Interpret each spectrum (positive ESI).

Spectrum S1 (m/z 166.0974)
m/z 84.9602;141|96.0812;92 = C6H10N+|102.9706;50|106.0654;46 = C7H8N+|120.0808;31|120.9809;32|121.0761;63 = C7H9N2+|123.0917;47 = C7H11N2+|124.0758;57 = C7H10NO+|125.1075;46|130.9818;92|138.0914;30|139.0862;39|143.0020;35|144.0017;38|144.9974;256|149.0708;1000 = C8H9N2O+|150.0745;107|166.0971;220 = precursor
Assignment: Ion C8H12N3O+, likely [M+H]+ of C8H11N3O; structure open. Confidence 0.96. Elutes at 18 s.
Chance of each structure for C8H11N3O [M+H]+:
- (3-amino-4-methylphenyl)urea, Cc1ccc(NC(N)=O)cc1N: 17%
- (5-amino-2-methylphenyl)urea, Cc1ccc(N)cc1NC(N)=O: 3%
- none of these: 80%

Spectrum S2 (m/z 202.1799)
m/z 84.9611;22|85.0298;31 = C4H5O2+|85.0661;21 = C5H9O+|102.0917;423 = C5H12NO+|128.9523;31|146.9630;29|171.0641;14|179.9929;22|185.0708;80|202.1800;1000 = precursor
Assignment: The ion is C11H24NO2+. Confidence 1.00. Elutes at 26 s.
Chance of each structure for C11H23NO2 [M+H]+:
- 4-Hydroxy-1-(2-hydroxyethyl)-2,2,6,6-tetramethylpiperidine, CC1(C)CC(O)CC(C)(C)N1CCO: 11%
- none of these: 89%

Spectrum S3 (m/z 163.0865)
m/z 119.0604;83 = C7H7N2+|121.0761;204 = C7H9N2+|122.0840;118|123.0918;40|128.9507;61|146.9614;53|147.0551;1000 = C8H7N2O+|148.0598;43|163.0864;643 = precursor
Assignment: The ion is C9H11N2O+. Confidence 0.99. Elutes at 28 s.

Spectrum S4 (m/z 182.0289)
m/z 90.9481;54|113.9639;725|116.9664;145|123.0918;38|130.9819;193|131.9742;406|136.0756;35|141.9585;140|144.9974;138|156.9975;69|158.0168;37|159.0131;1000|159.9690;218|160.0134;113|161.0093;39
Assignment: Unknown. Elutes at 29 s.

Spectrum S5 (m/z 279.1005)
m/z 84.0450;520 = C4H6NO+|84.9603;185|89.0610;42 = C4H9O2+|102.0562;74 = C4H8NO2+|102.9711;57|104.0532;798 = C4H10NS+|105.0576;37|107.0715;81 = C4H11O3+|122.0613;35|130.0500;231 = C5H8NO3+|133.0335;735|149.0254;329|150.0279;31|150.0583;1000 = C5H12NO2S+|151.0621;68|168.0679;75|173.0821;46 = C8H13O4+|193.0990;45 = C10H13N2O2+|200.9214;159|208.0426;127 = C10H10NO2S+|216.0726;113|218.9323;117|219.0799;260 = C8H15N2O3S+|226.0520;40 = C10H12NO3S+|228.9174;146|233.0730;44|237.0902;91 = C8H17N2O4S+|246.9266;37|251.0479;40|251.0833;77|256.8871;37|256.9126;104|262.0171;83|262.0795;87|279.1006;227 = precursor
Assignment: Ion C10H19N2O5S+, likely [M+H]+ of C10H18N2O5S; structure open. Class: Carboxylic acids and derivatives. Confidence 1.00. Elutes at 31 s.
Chance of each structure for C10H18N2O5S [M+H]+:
- gamma-Glutamylmethionine, CSCCC(NC(=O)CCC(N)C(=O)O)C(=O)O: 11%
- none of these: 89%

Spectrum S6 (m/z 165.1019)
m/z 84.9602;204|102.9705;58|103.0543;34|106.0654;122 = C7H8N+|107.0494;43 = C7H7O+|108.0684;53|120.0809;1000 = C8H10N+|120.9810;37|121.0761;93 = C7H9N2+|121.0845;41|122.0603;32|123.0918;676 = C7H11N2+|124.0758;323 = C7H10NO+|124.0949;55|125.1073;241|126.0914;153 = C7H12NO+|128.9865;77|129.9856;43|141.9783;33|143.0020;143|143.0176;32|144.0014;82|147.0915;66 = C9H11N2+|149.0708;788 = C8H9N2O+|150.0746;33|165.1020;580 = precursor
Assignment: The ion is C9H13N2O+. Confidence 0.97. Elutes at 33 s.

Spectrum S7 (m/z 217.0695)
m/z 83.0496;15 = C5H7O+|87.0452;5 = C4H7O2+|89.0601;10|101.0611;14 = C5H9O2+|111.0443;56 = C6H7O2+|114.0916;13|127.0770;7|129.0547;23|155.0701;101|156.0739;11|172.9535;11|173.0808;78 = C7H10N4Na+|174.0636;11 = C7H9N3NaO+|174.0866;9|188.0967;8|189.1042;6|190.9656;8|194.9433;32|199.0988;9|200.0429;99 = C8H7N3NaO2+|201.0482;10|217.0697;1000 = precursor
Assignment: The ion is C8H10N4NaO2+. Another ion of the same compound would help confirm this. Confidence 0.98. Elutes at 34 s.

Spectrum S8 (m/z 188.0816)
m/z 85.0288;35|88.0221;45|99.0443;37|145.0759;123 = C9H9N2+|161.0833;47|171.0551;1000 = C10H7N2O+|172.0591;123|188.0816;439 = precursor
Assignment: Ion C10H10N3O+, likely [M+H]+ of C10H9N3O; structure open. Confidence 0.93. Elutes at 37 s.

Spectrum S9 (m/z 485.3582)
m/z 84.0821;72 = C5H10N+|102.0917;801 = C5H12NO+|123.1184;66|127.0873;108 = C6H11N2O+|128.1083;39 = C7H14NO+|155.0825;100|184.1696;599 = C11H22NO+|302.1995;72|385.2762;71 = C25H37O3+|403.9136;39|485.3580;1000 = precursor
Assignment: Ion C26H49N2O6+, likely [M+H]+ of C26H48N2O6; structure open. Class: Piperidines. Confidence 0.97. Elutes at 69 s.
Chance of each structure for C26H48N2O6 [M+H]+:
- CC1(C)CC(OC(=O)CCC(=O)OC2CC(C)(C)N(CCO)C(C)(C)C2)CC(C)(C)N1CCO: 49%
- CCON1C(C)(C)CC(OC(=O)CCC(=O)OC2CC(C)(C)N(OCC)C(C)(C)C2)CC1(C)C: 5%
- none of these: 46%

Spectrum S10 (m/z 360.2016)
m/z 81.0709;52 = C6H9+|102.0917;1000 = C5H12NO+|123.0933;36|123.1169;273 = C9H15+|360.2018;473 = precursor
Assignment: Ion C17H30NO7+, likely [M+H]+ of C17H29NO7; structure open. Confidence 0.91. Elutes at 80 s.
Chance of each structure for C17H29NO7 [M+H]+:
- CC1(C)CC(OC(=O)CC(CC(=O)O)C(=O)O)CC(C)(C)N1CCO (in silico): 13%
- none of these: 87%

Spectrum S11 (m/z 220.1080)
m/z 149.0708;196 = C8H9N2O+|149.1073;99 = C9H13N2+|161.0708;101 = C9H9N2O+|175.0889;50|178.1250;36|185.0711;47 = C11H9N2O+|196.9431;31|203.0553;34|203.0812;1000 = C11H11N2O2+|203.1216;39|204.0854;155|205.0971;62
Assignment: The ion is C11H14N3O2+. Confidence 1.00. Elutes at 112 s.

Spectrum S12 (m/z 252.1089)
m/z 89.0601;50 = C4H9O2+|101.0600;75 = C5H9O2+|103.0756;42 = C5H11O2+|107.0704;33|111.0442;158 = C6H7O2+|129.0546;83 = C6H9O3+|147.0653;34|149.0708;262 = C8H9N2O+|155.0700;153|166.0974;75 = C8H12N3O+|173.0807;377|174.0839;49|175.0499;95 = C9H7N2O2+|192.0765;1000 = C9H10N3O2+|193.0801;116|209.1031;126 = C9H13N4O2+|217.1067;461|218.0556;265|218.1102;61|219.0585;30|235.0822;540 = C10H11N4O3+|236.0848;74|252.1086;99 = precursor
Assignment: Ion C10H14N5O3+, likely [M+H]+ of C10H13N5O3; structure open. Class: Benzene and substituted derivatives. Confidence 0.97. Elutes at 116 s.

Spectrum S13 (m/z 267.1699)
m/z 83.0860;294 = C6H11+|106.0654;33|124.0757;31|149.0709;377 = C8H9N2O+|150.0745;39|167.0814;1000 = C8H11N2O2+|168.0849;109|193.0969;31
Assignment: Best ion formula, uncertain: C14H23N2O3+. Confidence 0.86. Elutes at 124 s.

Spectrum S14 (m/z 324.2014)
m/z 87.0454;148 = C4H7O2+|88.0770;115|89.0611;219 = C4H9O2+|99.0453;44 = C5H7O2+|100.0761;1000|102.0563;31|103.0404;236 = C4H7O3+|103.0768;100 = C5H11O2+|111.0450;34|117.0563;171|123.0928;36|131.0714;34|133.0874;125|147.0663;46 = C6H11O4+|149.0728;123|155.0717;31|161.0828;31|166.0990;53|173.0832;159|175.0616;34|175.0879;31|217.1107;130|218.1133;36|224.9417;34|261.1367;125
Assignment: The ion is C14H30NO7+. Confidence 0.95. Elutes at 127 s.

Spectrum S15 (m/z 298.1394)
m/z 89.0602;220 = C4H9O2+|103.0757;112 = C5H11O2+|107.0718;174 = C4H11O3+|123.0917;122 = C7H11N2+|133.0875;48|149.0708;1000 = C8H9N2O+|150.0746;122|151.0866;46 = C8H11N2O+|175.0500;35|192.0765;508 = C9H10N3O2+|193.0634;32|193.0822;63|193.1000;125|216.1229;31|219.0797;159|236.1027;145 = C11H14N3O3+|255.1335;157 = C12H19N2O4+|256.1415;34
Assignment: Ion C13H20N3O5+, likely [M+H]+ of C13H19N3O5; structure open. Class: Benzene and substituted derivatives. Confidence 0.98. Elutes at 128 s.

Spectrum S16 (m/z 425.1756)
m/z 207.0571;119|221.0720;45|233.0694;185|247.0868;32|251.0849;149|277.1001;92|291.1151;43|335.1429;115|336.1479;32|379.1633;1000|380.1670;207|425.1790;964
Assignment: Unassigned. Elutes at 138 s.

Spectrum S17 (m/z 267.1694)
m/z 83.0860;314 = C6H11+|121.0760;68 = C7H9N2+|123.0917;40 = C7H11N2+|124.0757;30|149.0708;267 = C8H9N2O+|167.0813;1000 = C8H11N2O2+|168.0848;100|193.0969;56 = C10H13N2O2+
Assignment: Best ion formula, uncertain: C14H23N2O3+. Confidence 0.86. Elutes at 148 s.

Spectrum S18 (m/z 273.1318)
m/z 200.0429;865 = C8H7N3NaO2+|201.0464;95|273.1319;1000 = precursor
Assignment: Ion C12H18N4NaO2+, likely [M+Na]+ of C12H18N4O2; structure open. Class: Benzene and substituted derivatives. Another ion of the same compound would help confirm this. Confidence 0.92. Elutes at 153 s.

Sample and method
Organism or sample type: Homo sapiens
MS platform: Q Exactive
Study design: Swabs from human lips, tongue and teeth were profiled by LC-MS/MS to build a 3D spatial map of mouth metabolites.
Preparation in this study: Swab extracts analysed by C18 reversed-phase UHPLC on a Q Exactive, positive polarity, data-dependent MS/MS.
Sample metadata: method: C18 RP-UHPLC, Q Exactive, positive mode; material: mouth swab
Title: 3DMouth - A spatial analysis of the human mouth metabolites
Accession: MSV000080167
